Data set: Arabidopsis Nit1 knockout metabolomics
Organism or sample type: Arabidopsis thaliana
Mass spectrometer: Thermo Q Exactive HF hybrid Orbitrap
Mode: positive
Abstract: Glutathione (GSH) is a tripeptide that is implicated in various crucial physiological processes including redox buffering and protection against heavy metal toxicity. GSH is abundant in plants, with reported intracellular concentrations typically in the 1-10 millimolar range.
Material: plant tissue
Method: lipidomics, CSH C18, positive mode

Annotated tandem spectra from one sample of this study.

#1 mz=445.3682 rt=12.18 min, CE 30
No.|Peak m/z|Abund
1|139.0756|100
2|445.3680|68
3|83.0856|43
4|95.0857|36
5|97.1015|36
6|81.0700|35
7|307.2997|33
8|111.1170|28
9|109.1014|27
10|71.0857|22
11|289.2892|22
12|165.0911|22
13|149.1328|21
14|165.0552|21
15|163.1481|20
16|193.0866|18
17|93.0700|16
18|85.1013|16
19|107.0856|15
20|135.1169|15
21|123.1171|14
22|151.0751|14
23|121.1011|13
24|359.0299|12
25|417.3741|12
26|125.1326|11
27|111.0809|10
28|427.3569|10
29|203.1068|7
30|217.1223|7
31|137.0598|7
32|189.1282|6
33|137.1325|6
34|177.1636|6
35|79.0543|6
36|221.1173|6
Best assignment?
The ion is C29H49O3+. (p = 0.98).
Peaks:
- m/z 71.0857 C5H11+
- m/z 79.0543 C6H7+
- m/z 81.0700 C6H9+
- m/z 83.0856 C6H11+
- m/z 85.1013 C6H13+
- m/z 93.0700 C7H9+
- m/z 95.0857 C7H11+
- m/z 97.1015 C7H13+
- m/z 107.0856 C8H11+
- m/z 109.1014 C8H13+
- m/z 111.0809 C7H11O+
- m/z 111.1170 C8H15+
- m/z 123.1171 C9H15+
- m/z 125.1326 C9H17+
- m/z 135.1169 C10H15+
- m/z 137.0598 C8H9O2+
- m/z 137.1325 C10H17+
- m/z 139.0756 C8H11O2+
- m/z 149.1328 C11H17+
- m/z 151.0751 C9H11O2+
- m/z 163.1481 C12H19+
- m/z 165.0552 C9H9O3+
- m/z 165.0911 C10H13O2+
- m/z 177.1636 C13H21+
- m/z 189.1282 C13H17O+
- m/z 193.0866 C11H13O3+
- m/z 203.1068 C13H15O2+
- m/z 217.1223 C14H17O2+
- m/z 221.1173 C13H17O3+
- m/z 289.2892 C21H37+
- m/z 307.2997 C21H39O+
- m/z 417.3741 C28H49O2+ (CO lost)
- m/z 427.3569 C29H47O2+ (H2O lost)
- m/z 445.3680 precursor

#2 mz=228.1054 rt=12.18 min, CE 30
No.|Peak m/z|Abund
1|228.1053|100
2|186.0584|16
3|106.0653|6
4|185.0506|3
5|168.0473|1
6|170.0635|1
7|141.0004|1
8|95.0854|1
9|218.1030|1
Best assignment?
C11H18NO2S+ fits the precursor and fragments; [M+H]+ of C11H17NO2S. Structure not assigned.
Peaks:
- m/z 95.0854 C7H11+
- m/z 106.0653 C7H8N+
- m/z 141.0004 C6H5O2S+ (C5H13N lost)
- m/z 168.0473 C8H10NOS+ (C3H8O lost)
- m/z 170.0635 C8H12NOS+ (C3H6O lost)
- m/z 185.0506 C8H11NO2S+•
- m/z 186.0584 C8H12NO2S+ (C3H6 lost)
- m/z 228.1053 precursor

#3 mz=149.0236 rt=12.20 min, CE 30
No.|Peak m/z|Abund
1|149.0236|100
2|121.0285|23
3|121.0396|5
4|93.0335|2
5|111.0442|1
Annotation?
The ion is C8H5O3+. (p = 1.00).
Peaks:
- m/z 93.0335 C6H5O+ (C2O2 lost)
- m/z 121.0285 C7H5O2+ (CO lost)
- m/z 149.0236 precursor

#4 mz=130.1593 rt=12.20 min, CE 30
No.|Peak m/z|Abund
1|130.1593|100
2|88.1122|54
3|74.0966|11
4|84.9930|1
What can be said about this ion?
The ion is C8H20N+. Class: Organonitrogen compounds. (p = 1.00).
Peaks:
- m/z 74.0966 C4H12N+ (C4H8 lost)
- m/z 88.1122 C5H14N+ (C3H6 lost)
- m/z 130.1593 precursor

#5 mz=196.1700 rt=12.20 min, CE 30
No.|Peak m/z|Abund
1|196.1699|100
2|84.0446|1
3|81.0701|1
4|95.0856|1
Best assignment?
The ion is C12H22NO+. (p = 1.00).
Peaks:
- m/z 81.0701 C6H9+
- m/z 84.0446 C4H6NO+
- m/z 95.0856 C7H11+
- m/z 196.1699 precursor

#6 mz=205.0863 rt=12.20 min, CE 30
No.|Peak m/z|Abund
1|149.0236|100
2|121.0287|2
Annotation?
The ion is C12H13O3+. (p = 0.97).
Peaks:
- m/z 149.0236 C8H5O3+ (C4H8 lost)

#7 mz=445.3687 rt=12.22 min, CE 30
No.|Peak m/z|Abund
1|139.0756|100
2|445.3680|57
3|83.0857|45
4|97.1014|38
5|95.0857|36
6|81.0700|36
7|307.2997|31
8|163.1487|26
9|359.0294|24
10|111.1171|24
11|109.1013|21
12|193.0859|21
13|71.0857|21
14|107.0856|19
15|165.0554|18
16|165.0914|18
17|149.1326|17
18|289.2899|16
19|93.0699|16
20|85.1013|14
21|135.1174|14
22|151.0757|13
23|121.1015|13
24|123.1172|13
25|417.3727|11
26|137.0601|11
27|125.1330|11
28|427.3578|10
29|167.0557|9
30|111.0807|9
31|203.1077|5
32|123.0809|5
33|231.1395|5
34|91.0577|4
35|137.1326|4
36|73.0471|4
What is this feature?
The ion is C29H49O3+. (p = 0.98).
Peaks:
- m/z 71.0857 C5H11+
- m/z 81.0700 C6H9+
- m/z 83.0857 C6H11+
- m/z 85.1013 C6H13+
- m/z 93.0699 C7H9+
- m/z 95.0857 C7H11+
- m/z 97.1014 C7H13+
- m/z 107.0856 C8H11+
- m/z 109.1013 C8H13+
- m/z 111.0807 C7H11O+
- m/z 111.1171 C8H15+
- m/z 123.0809 C8H11O+
- m/z 123.1172 C9H15+
- m/z 125.1330 C9H17+
- m/z 135.1174 C10H15+
- m/z 137.0601 C8H9O2+
- m/z 137.1326 C10H17+
- m/z 139.0756 C8H11O2+
- m/z 149.1326 C11H17+
- m/z 151.0757 C9H11O2+
- m/z 163.1487 C12H19+
- m/z 165.0554 C9H9O3+
- m/z 165.0914 C10H13O2+
- m/z 193.0859 C11H13O3+
- m/z 203.1077 C13H15O2+
- m/z 289.2899 C21H37+
- m/z 307.2997 C21H39O+
- m/z 417.3727 C28H49O2+ (CO lost)
- m/z 427.3578 C29H47O2+ (H2O lost)
- m/z 445.3680 precursor

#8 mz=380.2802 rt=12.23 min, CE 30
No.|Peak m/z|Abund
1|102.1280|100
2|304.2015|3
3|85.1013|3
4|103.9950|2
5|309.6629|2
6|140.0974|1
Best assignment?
The ion is C22H38NO4+. (p = 0.94).
Peaks:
- m/z 102.1280 C6H16N+

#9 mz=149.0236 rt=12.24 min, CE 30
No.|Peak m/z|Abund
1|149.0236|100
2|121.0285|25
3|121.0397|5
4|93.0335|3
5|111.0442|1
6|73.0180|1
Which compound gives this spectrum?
The ion is C8H5O3+. (p = 1.00).
Peaks:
- m/z 93.0335 C6H5O+ (C2O2 lost)
- m/z 121.0285 C7H5O2+ (CO lost)
- m/z 149.0236 precursor

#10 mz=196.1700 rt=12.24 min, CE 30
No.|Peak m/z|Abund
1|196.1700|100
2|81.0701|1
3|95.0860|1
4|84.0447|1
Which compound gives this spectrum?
The ion is C12H22NO+. (p = 1.00).
Peaks:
- m/z 81.0701 C6H9+
- m/z 84.0447 C4H6NO+
- m/z 95.0860 C7H11+
- m/z 196.1700 precursor

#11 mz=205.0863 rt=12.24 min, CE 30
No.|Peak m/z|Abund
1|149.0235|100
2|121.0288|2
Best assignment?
The ion is C12H13O3+. (p = 0.97).
Peaks:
- m/z 149.0235 C8H5O3+ (C4H8 lost)

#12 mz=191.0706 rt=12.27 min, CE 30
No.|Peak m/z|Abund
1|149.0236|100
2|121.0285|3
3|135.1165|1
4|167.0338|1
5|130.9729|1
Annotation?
The ion is C11H11O3+. (p = 0.95).
Possible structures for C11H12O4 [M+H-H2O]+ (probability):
- 2-propoxycarbonylbenzoic acid, CCCOC(=O)c1ccccc1C(=O)O, p=0.30
- something else, p=0.70
Peaks:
- m/z 149.0236 C8H5O3+ (C3H6 lost)

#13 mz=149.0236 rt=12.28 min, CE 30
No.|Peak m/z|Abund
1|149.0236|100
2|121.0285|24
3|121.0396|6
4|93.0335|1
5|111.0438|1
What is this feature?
The ion is C8H5O3+. (p = 1.00).
Peaks:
- m/z 93.0335 C6H5O+ (C2O2 lost)
- m/z 121.0285 C7H5O2+ (CO lost)
- m/z 149.0236 precursor

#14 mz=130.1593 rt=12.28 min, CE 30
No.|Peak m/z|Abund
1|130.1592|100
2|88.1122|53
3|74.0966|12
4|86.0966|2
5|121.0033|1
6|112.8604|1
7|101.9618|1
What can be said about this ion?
The ion is C8H20N+. Class: Organonitrogen compounds. (p = 1.00).
Peaks:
- m/z 74.0966 C4H12N+ (C4H8 lost)
- m/z 88.1122 C5H14N+ (C3H6 lost)
- m/z 130.1592 precursor

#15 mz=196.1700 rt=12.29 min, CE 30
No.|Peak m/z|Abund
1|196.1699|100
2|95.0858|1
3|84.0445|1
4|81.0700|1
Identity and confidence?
The ion is C12H22NO+. (p = 1.00).
Peaks:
- m/z 81.0700 C6H9+
- m/z 84.0445 C4H6NO+
- m/z 95.0858 C7H11+
- m/z 196.1699 precursor

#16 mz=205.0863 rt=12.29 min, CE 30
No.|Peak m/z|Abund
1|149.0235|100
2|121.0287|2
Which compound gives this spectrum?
The ion is C12H13O3+. (p = 0.97).
Peaks:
- m/z 149.0235 C8H5O3+ (C4H8 lost)

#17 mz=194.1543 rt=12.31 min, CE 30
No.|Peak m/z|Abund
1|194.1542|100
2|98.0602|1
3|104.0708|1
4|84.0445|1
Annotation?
The ion is C12H20NO+. (p = 0.95).
Peaks:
- m/z 84.0445 C4H6NO+
- m/z 98.0602 C5H8NO+ (C7H12 lost)
- m/z 194.1542 precursor

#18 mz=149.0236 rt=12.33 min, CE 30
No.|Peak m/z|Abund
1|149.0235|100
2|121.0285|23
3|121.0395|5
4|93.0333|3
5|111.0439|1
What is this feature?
The ion is C8H5O3+. (p = 1.00).
Peaks:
- m/z 93.0333 C6H5O+ (C2O2 lost)
- m/z 121.0285 C7H5O2+ (CO lost)
- m/z 149.0235 precursor
